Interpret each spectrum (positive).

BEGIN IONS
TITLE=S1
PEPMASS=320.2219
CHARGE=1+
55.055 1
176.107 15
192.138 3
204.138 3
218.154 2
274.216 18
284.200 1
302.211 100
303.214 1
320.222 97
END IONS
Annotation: C19H30NO3+; most likely C19H29NO3 as [M+H]+. No structure assigned. Confidence 0.81. Eluted at 327 s.
Peak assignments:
- m/z 320.222 precursor
- m/z 302.211 C19H28NO2+ (H2O lost)
- m/z 274.216 C18H28NO+ (CH2O2 lost)
- m/z 176.107 C11H14NO+

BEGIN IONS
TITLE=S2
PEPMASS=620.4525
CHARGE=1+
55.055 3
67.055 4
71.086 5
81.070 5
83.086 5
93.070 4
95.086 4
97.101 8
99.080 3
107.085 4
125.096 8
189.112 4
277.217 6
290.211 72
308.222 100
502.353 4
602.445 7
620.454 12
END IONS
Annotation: Tentative composition C36H62NO7+. Confidence 0.70. Eluted at 327 s.
Peak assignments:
- m/z 620.454 precursor
- m/z 308.222 C18H30NO3+
- m/z 290.211 C18H28NO2+
- m/z 277.217 C18H29O2+
- m/z 189.112 C9H17O4+
- m/z 125.096 C8H13O+
- m/z 107.085 C8H11+
- m/z 97.101 C7H13+
- m/z 93.070 C7H9+
- m/z 83.086 C6H11+
- m/z 81.070 C6H9+
- m/z 71.086 C5H11+

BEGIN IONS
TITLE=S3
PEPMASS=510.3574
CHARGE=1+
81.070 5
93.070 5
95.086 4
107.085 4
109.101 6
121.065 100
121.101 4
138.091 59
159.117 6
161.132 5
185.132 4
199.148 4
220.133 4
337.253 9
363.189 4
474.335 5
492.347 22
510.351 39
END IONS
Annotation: C32H48NO4+; most likely C32H47NO4 as [M+H]+. No structure assigned. Likely class: Steroids and steroid derivatives. Confidence 0.84. Eluted at 328 s.
Peak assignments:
- m/z 492.347 C32H46NO3+ (H2O lost)
- m/z 337.253 C24H33O+
- m/z 220.133 C13H18NO2+
- m/z 161.132 C12H17+
- m/z 159.117 C12H15+
- m/z 138.091 C8H12NO+
- m/z 121.065 C8H9O+
- m/z 109.101 C8H13+
- m/z 95.086 C7H11+
- m/z 93.070 C7H9+
- m/z 81.070 C6H9+

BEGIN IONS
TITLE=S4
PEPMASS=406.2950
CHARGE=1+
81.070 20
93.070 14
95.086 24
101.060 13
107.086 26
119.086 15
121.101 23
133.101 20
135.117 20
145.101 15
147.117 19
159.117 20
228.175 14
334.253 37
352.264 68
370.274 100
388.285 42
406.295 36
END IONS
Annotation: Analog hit: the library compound | CC(CCC(=O)O)C1CCC2C3C(=O)C(O)C4CC(O)CCC4(C)C3CCC12C | [M+H]+ | delta -0.9840 | +HN -O. Formula C24H39NO4, [M+H]+. Probably O replaced by NH (such as acid to amide); the site is not known. The scaffold is a hypothesis. Eluted at 328 s.
Peak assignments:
- m/z 406.295 precursor
- m/z 388.285 C24H38NO3+ (H2O lost)
- m/z 370.274 C24H36NO2+ (2 H2O lost)
- m/z 352.264 C24H34NO+ (3 H2O lost)
- m/z 334.253 C24H32N+ (H8O4 lost)
- m/z 228.175 C16H22N+
- m/z 159.117 C12H15+
- m/z 147.117 C11H15+
- m/z 145.101 C11H13+
- m/z 135.117 C10H15+
- m/z 133.101 C10H13+
- m/z 119.086 C9H11+
- m/z 107.086 C8H11+
- m/z 95.086 C7H11+
- m/z 93.070 C7H9+
- m/z 81.070 C6H9+

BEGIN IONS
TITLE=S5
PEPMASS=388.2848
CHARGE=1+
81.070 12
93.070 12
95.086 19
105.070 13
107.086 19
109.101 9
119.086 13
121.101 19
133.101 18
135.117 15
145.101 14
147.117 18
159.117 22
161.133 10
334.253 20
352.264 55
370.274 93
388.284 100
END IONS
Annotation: Level 3: related to the [M+H]+ ion of 9-acetyl-17-hydroxy-10,14-dimethyl-20-oxahexacyclo[11.9.0.0<2,10>.0<4,9>.0<14, 19>.0<19,21>]docosane, CC(=O)C12CCCCC1CC1C3CC4OC45CC(O)CCC5(C)C3CCC12C, with +N -CH (+0.9952 Da). Ion C24H38NO3+, neutral C24H37NO3. The scaffold is a hypothesis. May be an in-source fragment of S4. Eluted at 329 s.
Peak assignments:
- m/z 388.284 precursor
- m/z 370.274 C24H36NO2+ (H2O lost)
- m/z 352.264 C24H34NO+ (2 H2O lost)
- m/z 334.253 C24H32N+ (3 H2O lost)
- m/z 161.133 C12H17+
- m/z 159.117 C12H15+
- m/z 147.117 C11H15+
- m/z 145.101 C11H13+
- m/z 135.117 C10H15+
- m/z 133.101 C10H13+
- m/z 119.086 C9H11+
- m/z 109.101 C8H13+
- m/z 107.086 C8H11+
- m/z 105.070 C8H9+
- m/z 95.086 C7H11+
- m/z 93.070 C7H9+
- m/z 81.070 C6H9+

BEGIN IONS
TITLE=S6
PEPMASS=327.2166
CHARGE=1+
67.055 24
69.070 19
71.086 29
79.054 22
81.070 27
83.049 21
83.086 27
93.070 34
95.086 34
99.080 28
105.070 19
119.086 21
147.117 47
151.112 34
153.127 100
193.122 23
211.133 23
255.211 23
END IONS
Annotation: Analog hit: FA 18:3;O | [M+H]+ | delta +31.9898 | +O2. Ion C18H31O5+, neutral C18H30O5. Probably two more oxygens; the site is not known. The link is tentative. Eluted at 332 s.
Peak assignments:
- m/z 211.133 C12H19O3+
- m/z 193.122 C12H17O2+
- m/z 153.127 C10H17O+
- m/z 151.112 C10H15O+
- m/z 147.117 C11H15+
- m/z 119.086 C9H11+
- m/z 105.070 C8H9+
- m/z 99.080 C6H11O+
- m/z 95.086 C7H11+
- m/z 93.070 C7H9+
- m/z 83.086 C6H11+
- m/z 83.049 C5H7O+
- m/z 81.070 C6H9+
- m/z 79.054 C6H7+
- m/z 71.086 C5H11+
- m/z 69.070 C5H9+
- m/z 67.055 C5H7+

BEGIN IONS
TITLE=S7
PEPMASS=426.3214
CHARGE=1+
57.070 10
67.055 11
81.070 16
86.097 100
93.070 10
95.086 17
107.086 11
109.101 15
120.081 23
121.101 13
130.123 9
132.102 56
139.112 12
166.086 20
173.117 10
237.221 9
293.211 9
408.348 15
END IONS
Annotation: Ion formula C24H44NO5+; adduct and structure open. Likely class: Carboxylic acids and derivatives. Confidence 0.98. Eluted at 332 s.
Peak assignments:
- m/z 293.211 C18H29O3+
- m/z 237.221 C16H29O+
- m/z 173.117 C9H17O3+
- m/z 166.086 C9H12NO2+
- m/z 139.112 C9H15O+
- m/z 132.102 C6H14NO2+
- m/z 130.123 C7H16NO+
- m/z 120.081 C8H10N+
- m/z 109.101 C8H13+
- m/z 107.086 C8H11+
- m/z 95.086 C7H11+
- m/z 93.070 C7H9+
- m/z 86.097 C5H12N+
- m/z 81.070 C6H9+
- m/z 67.055 C5H7+
- m/z 57.070 C4H9+

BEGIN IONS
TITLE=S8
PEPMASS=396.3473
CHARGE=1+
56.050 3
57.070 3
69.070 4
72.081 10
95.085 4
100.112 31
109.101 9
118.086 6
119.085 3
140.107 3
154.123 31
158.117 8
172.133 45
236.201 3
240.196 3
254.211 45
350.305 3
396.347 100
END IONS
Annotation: Ion formula C24H46NO3+; adduct and structure open. Confidence 0.99. Eluted at 333 s.
Peak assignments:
- m/z 396.347 precursor
- m/z 350.305 C22H40NO2+ (C2H6O lost)
- m/z 254.211 C15H28NO2+
- m/z 240.196 C14H26NO2+
- m/z 236.201 C15H26NO+
- m/z 172.133 C9H18NO2+
- m/z 158.117 C8H16NO2+
- m/z 154.123 C9H16NO+
- m/z 140.107 C8H14NO+
- m/z 119.085 C9H11+
- m/z 118.086 C5H12NO2+
- m/z 109.101 C8H13+
- m/z 100.112 C6H14N+
- m/z 95.085 C7H11+
- m/z 72.081 C4H10N+
- m/z 69.070 C5H9+
- m/z 57.070 C4H9+
- m/z 56.050 C3H6N+

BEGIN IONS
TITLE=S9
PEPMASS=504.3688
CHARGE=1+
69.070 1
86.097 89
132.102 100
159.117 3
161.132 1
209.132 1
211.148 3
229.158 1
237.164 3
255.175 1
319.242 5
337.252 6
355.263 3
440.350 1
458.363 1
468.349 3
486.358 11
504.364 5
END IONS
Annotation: C30H50NO5+; most likely C30H49NO5 as [M+H]+. No structure assigned. Likely class: Steroids and steroid derivatives. Confidence 0.97. Eluted at 335 s.
Ranked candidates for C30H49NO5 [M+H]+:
- 7-oxoisoleucinolithocholic acid, CCC(C)C(NC(=O)CCC(C)C1CCC2C3C(=O)CC4CC(O)CCC4(C)C3CCC12C)C(=O)O, p=0.24
- 7-oxoleucinolithocholic acid, CC(C)CC(NC(=O)CCC(C)C1CCC2C3C(=O)CC4CC(O)CCC4(C)C3CCC12C)C(=O)O, p=0.15
- none of these, p=0.61
Peak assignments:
- m/z 504.364 precursor
- m/z 486.358 C30H48NO4+ (H2O lost)
- m/z 132.102 C6H14NO2+
- m/z 86.097 C5H12N+

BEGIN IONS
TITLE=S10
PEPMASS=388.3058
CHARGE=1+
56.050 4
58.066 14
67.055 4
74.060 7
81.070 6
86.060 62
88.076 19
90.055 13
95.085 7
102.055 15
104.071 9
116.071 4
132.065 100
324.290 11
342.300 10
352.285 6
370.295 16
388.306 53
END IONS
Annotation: C21H42NO5+; most likely C21H41NO5 as [M+H]+. No structure assigned. Confidence 0.83. Eluted at 337 s.
Peak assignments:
- m/z 388.306 precursor
- m/z 370.295 C21H40NO4+ (H2O lost)
- m/z 352.285 C21H38NO3+ (2 H2O lost)
- m/z 342.300 C20H40NO3+ (CH2O2 lost)
- m/z 324.290 C20H38NO2+ (CH2O2 + H2O lost)
- m/z 132.065 C5H10NO3+
- m/z 116.071 C5H10NO2+
- m/z 104.071 C4H10NO2+
- m/z 102.055 C4H8NO2+
- m/z 95.085 C7H11+
- m/z 90.055 C3H8NO2+
- m/z 88.076 C4H10NO+
- m/z 86.060 C4H8NO+
- m/z 81.070 C6H9+
- m/z 74.060 C3H8NO+
- m/z 58.066 C3H8N+
- m/z 56.050 C3H6N+

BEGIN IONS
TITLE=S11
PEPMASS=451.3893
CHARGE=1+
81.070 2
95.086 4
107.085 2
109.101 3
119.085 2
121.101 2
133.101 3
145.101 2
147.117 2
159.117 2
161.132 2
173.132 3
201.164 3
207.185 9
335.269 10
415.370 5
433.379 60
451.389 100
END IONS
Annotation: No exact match. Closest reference: a known compound, CC(CCCNN)C1CCC2C3CC(O)C4CC(O)CCC4(C)C3CCC12C ([M+H]+ 393.3476), shifted by +58.0419 (+C3H6O). So [M+H]+ of C27H50N2O3. Treat the relationship as a lead only. Eluted at 343 s.
Peak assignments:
- m/z 451.389 precursor
- m/z 433.379 C27H49N2O2+ (H2O lost)
- m/z 415.370 C27H47N2O+ (2 H2O lost)
- m/z 201.164 C15H21+
- m/z 173.132 C13H17+
- m/z 161.132 C12H17+
- m/z 159.117 C12H15+
- m/z 147.117 C11H15+
- m/z 145.101 C11H13+
- m/z 133.101 C10H13+
- m/z 119.085 C9H11+
- m/z 109.101 C8H13+
- m/z 107.085 C8H11+
- m/z 95.086 C7H11+
- m/z 81.070 C6H9+

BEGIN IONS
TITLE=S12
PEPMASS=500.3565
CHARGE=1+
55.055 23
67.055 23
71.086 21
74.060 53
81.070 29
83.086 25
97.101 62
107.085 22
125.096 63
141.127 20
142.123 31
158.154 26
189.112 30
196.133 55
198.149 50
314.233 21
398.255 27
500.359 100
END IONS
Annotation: Ion formula C27H50NO7+; adduct and structure open. Confidence 0.96. Eluted at 343 s.
Peak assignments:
- m/z 500.359 precursor
- m/z 398.255 C21H36NO6+
- m/z 314.233 C17H32NO4+
- m/z 198.149 C11H20NO2+
- m/z 196.133 C11H18NO2+
- m/z 189.112 C9H17O4+
- m/z 158.154 C9H20NO+
- m/z 142.123 C8H16NO+
- m/z 141.127 C9H17O+
- m/z 125.096 C8H13O+
- m/z 107.085 C8H11+
- m/z 97.101 C7H13+
- m/z 83.086 C6H11+
- m/z 81.070 C6H9+
- m/z 74.060 C3H8NO+
- m/z 71.086 C5H11+
- m/z 67.055 C5H7+
- m/z 55.055 C4H7+

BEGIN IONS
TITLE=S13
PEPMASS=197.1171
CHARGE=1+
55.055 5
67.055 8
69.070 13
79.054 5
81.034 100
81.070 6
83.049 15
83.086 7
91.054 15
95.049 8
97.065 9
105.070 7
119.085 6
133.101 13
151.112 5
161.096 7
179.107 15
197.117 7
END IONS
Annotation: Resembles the [M+H-H2O]+ spectrum of Dihydrojasmonic Acid (CCCCCC1C(=O)CCC1CC(=O)O, m/z 195.1380); the precursor differs by +O -CH2. That gives C11H17O3+. The scaffold is a hypothesis. Eluted at 347 s.
Peak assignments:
- m/z 197.117 precursor
- m/z 179.107 C11H15O2+ (H2O lost)
- m/z 161.096 C11H13O+ (2 H2O lost)
- m/z 151.112 C10H15O+ (CH2O2 lost)
- m/z 133.101 C10H13+ (CH2O2 + H2O lost)
- m/z 119.085 C9H11+ (C2H6O3 lost)
- m/z 105.070 C8H9+ (C3H8O3 lost)
- m/z 97.065 C6H9O+
- m/z 95.049 C6H7O+
- m/z 91.054 C7H7+
- m/z 83.086 C6H11+
- m/z 83.049 C5H7O+
- m/z 81.070 C6H9+
- m/z 81.034 C5H5O+
- m/z 79.054 C6H7+
- m/z 69.070 C5H9+
- m/z 67.055 C5H7+
- m/z 55.055 C4H7+

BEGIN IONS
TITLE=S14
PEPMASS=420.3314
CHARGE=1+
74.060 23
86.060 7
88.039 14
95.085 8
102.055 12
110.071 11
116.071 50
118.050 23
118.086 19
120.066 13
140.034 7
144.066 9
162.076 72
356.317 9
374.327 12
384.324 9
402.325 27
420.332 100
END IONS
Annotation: C22H46NO6+; most likely C22H45NO6 as [M+H]+. No structure assigned. Confidence 0.94. Eluted at 349 s.
Ranked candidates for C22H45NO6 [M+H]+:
- CCCCCCCCCCCCCCC(O)C(O)C(CO)NC(C(=O)O)C(C)O (in silico), p=0.18
- none of these, p=0.82
Peak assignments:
- m/z 420.332 precursor
- m/z 374.327 C21H44NO4+ (CH2O2 lost)
- m/z 356.317 C21H42NO3+ (CH2O2 + H2O lost)
- m/z 162.076 C6H12NO4+
- m/z 144.066 C6H10NO3+
- m/z 140.034 C6H6NO3+
- m/z 120.066 C4H10NO3+
- m/z 118.086 C5H12NO2+
- m/z 118.050 C4H8NO3+
- m/z 116.071 C5H10NO2+
- m/z 102.055 C4H8NO2+
- m/z 95.085 C7H11+
- m/z 88.039 C3H6NO2+
- m/z 86.060 C4H8NO+
- m/z 74.060 C3H8NO+

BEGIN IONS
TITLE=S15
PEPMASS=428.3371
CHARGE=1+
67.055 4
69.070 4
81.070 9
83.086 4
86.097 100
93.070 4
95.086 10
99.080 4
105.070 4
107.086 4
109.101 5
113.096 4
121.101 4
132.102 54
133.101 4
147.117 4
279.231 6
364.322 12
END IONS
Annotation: C24H46NO5+; most likely C24H45NO5 as [M+H]+. No structure assigned. Likely class: Carboxylic acids and derivatives. Confidence 0.88. Eluted at 350 s.
Peak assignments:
- m/z 364.322 C23H42NO2+ (CH2O2 + H2O lost)
- m/z 279.231 C18H31O2+
- m/z 147.117 C11H15+
- m/z 132.102 C6H14NO2+
- m/z 109.101 C8H13+
- m/z 107.086 C8H11+
- m/z 99.080 C6H11O+
- m/z 95.086 C7H11+
- m/z 93.070 C7H9+
- m/z 86.097 C5H12N+
- m/z 81.070 C6H9+
- m/z 69.070 C5H9+
- m/z 67.055 C5H7+

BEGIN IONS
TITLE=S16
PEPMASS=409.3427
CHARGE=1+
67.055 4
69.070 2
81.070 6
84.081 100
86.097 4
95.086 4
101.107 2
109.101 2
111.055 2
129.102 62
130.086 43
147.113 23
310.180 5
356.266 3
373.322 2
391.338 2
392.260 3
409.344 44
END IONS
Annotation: C24H45N2O3+; most likely C24H44N2O3 as [M+H]+. No structure assigned. Likely class: Carboxylic acids and derivatives. Confidence 0.98. Eluted at 350 s.
Peak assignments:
- m/z 409.344 precursor
- m/z 147.113 C6H15N2O2+
- m/z 130.086 C6H12NO2+
- m/z 129.102 C6H13N2O+
- m/z 86.097 C5H12N+
- m/z 84.081 C5H10N+
- m/z 81.070 C6H9+

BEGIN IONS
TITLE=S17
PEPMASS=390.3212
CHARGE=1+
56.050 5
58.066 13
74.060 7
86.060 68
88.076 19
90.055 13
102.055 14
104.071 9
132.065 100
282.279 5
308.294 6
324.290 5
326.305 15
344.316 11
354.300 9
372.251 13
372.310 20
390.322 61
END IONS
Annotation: C21H44NO5+; most likely C21H43NO5 as [M+H]+. No structure assigned. Confidence 0.98. Eluted at 351 s.
Ranked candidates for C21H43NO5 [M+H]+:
- CCCCCCCCCCCCCCC(O)C(O)C(CO)NC(C)C(=O)O (in silico), p=0.18
- none of these, p=0.82
Peak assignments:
- m/z 390.322 precursor
- m/z 372.310 C21H42NO4+ (H2O lost)
- m/z 354.300 C21H40NO3+ (2 H2O lost)
- m/z 344.316 C20H42NO3+ (CH2O2 lost)
- m/z 326.305 C20H40NO2+ (CH2O2 + H2O lost)
- m/z 324.290 C20H38NO2+ (CH6O3 lost)
- m/z 308.294 C20H38NO+ (CH6O4 lost)
- m/z 282.279 C18H36NO+
- m/z 132.065 C5H10NO3+
- m/z 104.071 C4H10NO2+
- m/z 102.055 C4H8NO2+
- m/z 90.055 C3H8NO2+
- m/z 88.076 C4H10NO+
- m/z 86.060 C4H8NO+
- m/z 74.060 C3H8NO+
- m/z 58.066 C3H8N+
- m/z 56.050 C3H6N+

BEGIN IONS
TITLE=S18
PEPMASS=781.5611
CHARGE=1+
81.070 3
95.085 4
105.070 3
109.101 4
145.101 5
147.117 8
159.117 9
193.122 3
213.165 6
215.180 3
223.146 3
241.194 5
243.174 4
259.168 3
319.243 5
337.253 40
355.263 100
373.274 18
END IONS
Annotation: Ion formula C48H77O8+; adduct and structure open. Likely class: Steroids and steroid derivatives. Confidence 1.00. Eluted at 352 s.
Ranked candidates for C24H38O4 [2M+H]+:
- Apocholic acid, CC(CCC(=O)O)C1CCC2=C3CCC4CC(O)CCC4(C)C3CC(O)C21C, p=0.30
- 7alpha,12alpha-Dihydroxy-5beta-chol-3-en-24-oic Acid, CC(CCC(=O)O)C1CCC2C3C(O)CC4C=CCCC4(C)C3CC(O)C12C, p=0.04
- none of these, p=0.66
Peak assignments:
- m/z 373.274 C24H37O3+
- m/z 355.263 C24H35O2+
- m/z 337.253 C24H33O+
- m/z 319.243 C24H31+
- m/z 241.194 C18H25+
- m/z 159.117 C12H15+
- m/z 147.117 C11H15+
- m/z 145.101 C11H13+
- m/z 109.101 C8H13+
- m/z 95.085 C7H11+

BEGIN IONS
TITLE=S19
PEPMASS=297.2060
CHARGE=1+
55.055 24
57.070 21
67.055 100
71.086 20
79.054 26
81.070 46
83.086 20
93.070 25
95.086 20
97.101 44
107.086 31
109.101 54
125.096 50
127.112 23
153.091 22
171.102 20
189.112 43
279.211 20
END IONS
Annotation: Level 3: related to FA 18:3;O, with +O -CH2 (+1.9793 Da). That gives C17H28O4 ([M+H]+). Treat the relationship as a lead only. Eluted at 354 s.
Peak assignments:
- m/z 153.091 C9H13O2+
- m/z 125.096 C8H13O+
- m/z 109.101 C8H13+
- m/z 107.086 C8H11+
- m/z 97.101 C7H13+
- m/z 95.086 C7H11+
- m/z 93.070 C7H9+
- m/z 83.086 C6H11+
- m/z 81.070 C6H9+
- m/z 79.054 C6H7+
- m/z 71.086 C5H11+
- m/z 67.055 C5H7+
- m/z 57.070 C4H9+
- m/z 55.055 C4H7+

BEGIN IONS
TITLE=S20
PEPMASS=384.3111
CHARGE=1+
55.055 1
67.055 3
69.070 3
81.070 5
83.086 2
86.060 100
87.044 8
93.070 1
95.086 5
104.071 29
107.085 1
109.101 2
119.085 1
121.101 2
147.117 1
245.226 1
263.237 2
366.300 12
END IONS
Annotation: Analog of 3-hydroxyhexadecanoyl GABA (CCCCCCCCCCCCCC(O)CC(=O)NCCCC(=O)O); mass difference +26.0157, +C2H2. That gives C22H41NO4 ([M+H]+). Likely change: C2H2 more (two carbons and a double bond). Eluted at 354 s.
Peak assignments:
- m/z 366.300 C22H40NO3+ (H2O lost)
- m/z 263.237 C18H31O+
- m/z 147.117 C11H15+
- m/z 119.085 C9H11+
- m/z 109.101 C8H13+
- m/z 107.085 C8H11+
- m/z 104.071 C4H10NO2+
- m/z 95.086 C7H11+
- m/z 93.070 C7H9+
- m/z 87.044 C4H7O2+
- m/z 86.060 C4H8NO+
- m/z 83.086 C6H11+
- m/z 81.070 C6H9+
- m/z 69.070 C5H9+
- m/z 67.055 C5H7+
- m/z 55.055 C4H7+

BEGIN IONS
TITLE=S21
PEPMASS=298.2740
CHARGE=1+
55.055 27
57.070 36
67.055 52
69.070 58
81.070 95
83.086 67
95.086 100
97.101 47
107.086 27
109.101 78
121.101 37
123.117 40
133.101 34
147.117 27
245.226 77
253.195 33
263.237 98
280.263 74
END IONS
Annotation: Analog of FA 18:2; mass difference +17.0265, +H3N. That gives C18H36NO2+. Likely change: ammonia added, most simply the ammonium adduct of the same compound. Treat the relationship as a lead only. Eluted at 356 s.
Peak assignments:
- m/z 280.263 C18H34NO+ (H2O lost)
- m/z 263.237 C18H31O+ (H2O + NH3 lost)
- m/z 245.226 C18H29+ (2 H2O + NH3 lost)
- m/z 147.117 C11H15+
- m/z 133.101 C10H13+
- m/z 123.117 C9H15+
- m/z 109.101 C8H13+
- m/z 107.086 C8H11+
- m/z 97.101 C7H13+
- m/z 95.086 C7H11+
- m/z 83.086 C6H11+
- m/z 81.070 C6H9+
- m/z 69.070 C5H9+
- m/z 67.055 C5H7+
- m/z 57.070 C4H9+

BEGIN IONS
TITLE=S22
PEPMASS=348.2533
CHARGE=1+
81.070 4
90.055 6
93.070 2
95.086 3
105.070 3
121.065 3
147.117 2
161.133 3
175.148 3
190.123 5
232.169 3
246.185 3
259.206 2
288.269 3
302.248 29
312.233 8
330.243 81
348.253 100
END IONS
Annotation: Ion formula C21H34NO3+; adduct and structure open. Confidence 0.99. Eluted at 358 s.
Peak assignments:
- m/z 348.253 precursor
- m/z 330.243 C21H32NO2+ (H2O lost)
- m/z 312.233 C21H30NO+ (2 H2O lost)
- m/z 302.248 C20H32NO+ (CH2O2 lost)
- m/z 246.185 C16H24NO+
- m/z 232.169 C15H22NO+
- m/z 190.123 C12H16NO+
- m/z 121.065 C8H9O+
- m/z 105.070 C8H9+
- m/z 95.086 C7H11+
- m/z 90.055 C3H8NO2+
- m/z 81.070 C6H9+

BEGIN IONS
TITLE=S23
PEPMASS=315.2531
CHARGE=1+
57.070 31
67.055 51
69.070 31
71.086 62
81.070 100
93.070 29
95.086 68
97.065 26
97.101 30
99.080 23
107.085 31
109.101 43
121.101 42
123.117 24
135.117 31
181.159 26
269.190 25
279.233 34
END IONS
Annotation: C18H35O4+; most likely C18H34O4 as [M+H]+. No structure assigned. Confidence 0.85. Eluted at 360 s.
Peak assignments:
- m/z 279.233 C18H31O2+ (2 H2O lost)
- m/z 181.159 C12H21O+
- m/z 135.117 C10H15+
- m/z 123.117 C9H15+
- m/z 109.101 C8H13+
- m/z 107.085 C8H11+
- m/z 99.080 C6H11O+
- m/z 97.101 C7H13+
- m/z 97.065 C6H9O+
- m/z 95.086 C7H11+
- m/z 93.070 C7H9+
- m/z 81.070 C6H9+
- m/z 71.086 C5H11+
- m/z 69.070 C5H9+
- m/z 67.055 C5H7+
- m/z 57.070 C4H9+

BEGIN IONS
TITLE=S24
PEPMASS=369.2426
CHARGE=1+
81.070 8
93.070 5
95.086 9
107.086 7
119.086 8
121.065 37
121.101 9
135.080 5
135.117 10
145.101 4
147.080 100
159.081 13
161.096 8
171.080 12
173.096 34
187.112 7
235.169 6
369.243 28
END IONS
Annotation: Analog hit: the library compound | CC(CCCO)C1CCC2C3C(O)CC4=CC(=O)C=CC4(C)C3CCC12C | [M+H-2H2O]+ | delta +31.9898 | +O2. That gives C24H33O3+. The formula is firmer than the structure. Eluted at 361 s.
Peak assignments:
- m/z 369.243 precursor
- m/z 235.169 C15H23O2+
- m/z 187.112 C13H15O+
- m/z 173.096 C12H13O+
- m/z 171.080 C12H11O+
- m/z 161.096 C11H13O+
- m/z 159.081 C11H11O+
- m/z 147.080 C10H11O+
- m/z 145.101 C11H13+
- m/z 135.117 C10H15+
- m/z 121.065 C8H9O+
- m/z 119.086 C9H11+
- m/z 107.086 C8H11+
- m/z 95.086 C7H11+

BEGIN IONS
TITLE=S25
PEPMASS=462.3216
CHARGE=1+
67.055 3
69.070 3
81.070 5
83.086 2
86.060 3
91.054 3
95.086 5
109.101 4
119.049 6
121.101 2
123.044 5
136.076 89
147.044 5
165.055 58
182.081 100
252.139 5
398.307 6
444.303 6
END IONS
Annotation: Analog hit: 3-hydroxytetradecanoyl tyrosine | CCCCCCCCCCCC(O)CC(=O)NC(Cc1ccc(O)cc1)C(=O)O | [M+H]+ | delta +54.0470 | +C4H6. That gives C27H43NO5 ([M+H]+). Eluted at 362 s.
Peak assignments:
- m/z 182.081 C9H12NO3+
- m/z 165.055 C9H9O3+
- m/z 147.044 C9H7O2+
- m/z 136.076 C8H10NO+
- m/z 123.044 C7H7O2+
- m/z 119.049 C8H7O+
- m/z 109.101 C8H13+
- m/z 95.086 C7H11+
- m/z 91.054 C7H7+
- m/z 83.086 C6H11+
- m/z 81.070 C6H9+
- m/z 69.070 C5H9+
- m/z 67.055 C5H7+

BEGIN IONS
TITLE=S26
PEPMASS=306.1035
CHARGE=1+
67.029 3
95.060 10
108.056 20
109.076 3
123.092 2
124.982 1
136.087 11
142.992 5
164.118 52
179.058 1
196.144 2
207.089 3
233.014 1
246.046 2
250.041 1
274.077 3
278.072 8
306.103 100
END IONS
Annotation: [M+H]+ of C11H20N3O3PS; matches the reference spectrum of CCN(CC)c1nc(C)cc(OP(=S)(OC)OC)n1. Eluted at 362 s.
Peak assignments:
- m/z 306.103 precursor
- m/z 278.072 C9H17N3O3PS+ (C2H4 lost)
- m/z 207.089 C7H16N2O3P+ (C4H5NS lost)
- m/z 164.118 C9H14N3+
- m/z 142.992 C2H8O3PS+
- m/z 136.087 C7H10N3+
- m/z 123.092 C7H11N2+
- m/z 109.076 C6H9N2+
- m/z 108.056 C5H6N3+
- m/z 95.060 C5H7N2+
- m/z 67.029 C3H3N2+

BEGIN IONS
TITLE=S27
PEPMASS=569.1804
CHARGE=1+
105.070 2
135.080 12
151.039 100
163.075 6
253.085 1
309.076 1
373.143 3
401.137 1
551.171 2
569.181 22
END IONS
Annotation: Tentative composition C33H29O9+. Confidence 0.83. Eluted at 363 s.
Peak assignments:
- m/z 569.181 precursor
- m/z 163.075 C10H11O2+
- m/z 151.039 C8H7O3+
- m/z 135.080 C9H11O+

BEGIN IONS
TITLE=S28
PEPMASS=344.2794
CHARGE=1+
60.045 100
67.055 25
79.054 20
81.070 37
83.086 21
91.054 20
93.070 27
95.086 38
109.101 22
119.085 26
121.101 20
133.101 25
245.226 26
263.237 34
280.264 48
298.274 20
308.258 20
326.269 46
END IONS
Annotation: Level 3: related to the [M+H]+ ion of Nephromopsic acid, CCCCCCCCCCCCCC1OC(=O)C(C)C1C(=O)O, with +H3N (+17.0265 Da). Ion formula C19H38NO4+. The formula is firmer than the structure. Eluted at 367 s.
Peak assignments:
- m/z 326.269 C19H36NO3+ (H2O lost)
- m/z 308.258 C19H34NO2+ (2 H2O lost)
- m/z 298.274 C18H36NO2+ (CH2O2 lost)
- m/z 280.264 C18H34NO+ (CH2O2 + H2O lost)
- m/z 263.237 C18H31O+ (CH7NO3 lost)
- m/z 245.226 C18H29+ (CH9NO4 lost)
- m/z 133.101 C10H13+
- m/z 119.085 C9H11+
- m/z 109.101 C8H13+
- m/z 95.086 C7H11+
- m/z 93.070 C7H9+
- m/z 91.054 C7H7+
- m/z 83.086 C6H11+
- m/z 81.070 C6H9+
- m/z 79.054 C6H7+
- m/z 67.055 C5H7+

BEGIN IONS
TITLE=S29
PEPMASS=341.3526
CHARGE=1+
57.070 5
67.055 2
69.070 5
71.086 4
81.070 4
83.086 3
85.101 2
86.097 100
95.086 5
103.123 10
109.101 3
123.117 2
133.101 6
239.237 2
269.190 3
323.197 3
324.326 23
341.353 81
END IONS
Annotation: C21H45N2O+; most likely C21H44N2O as [M+H]+. No structure assigned. Confidence 0.97. Eluted at 382 s.
Ranked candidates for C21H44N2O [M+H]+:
- N-(5-aminopentyl)hexadecanamide, CCCCCCCCCCCCCCCC(=O)NCCCCCN (in silico), p=0.11
- none of these, p=0.89
Peak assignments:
- m/z 341.353 precursor
- m/z 324.326 C21H42NO+ (NH3 lost)
- m/z 133.101 C10H13+
- m/z 103.123 C5H15N2+
- m/z 95.086 C7H11+
- m/z 86.097 C5H12N+
- m/z 69.070 C5H9+
- m/z 57.070 C4H9+

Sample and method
Source given for the study: environmental samples
MS platform: Q Exactive
Study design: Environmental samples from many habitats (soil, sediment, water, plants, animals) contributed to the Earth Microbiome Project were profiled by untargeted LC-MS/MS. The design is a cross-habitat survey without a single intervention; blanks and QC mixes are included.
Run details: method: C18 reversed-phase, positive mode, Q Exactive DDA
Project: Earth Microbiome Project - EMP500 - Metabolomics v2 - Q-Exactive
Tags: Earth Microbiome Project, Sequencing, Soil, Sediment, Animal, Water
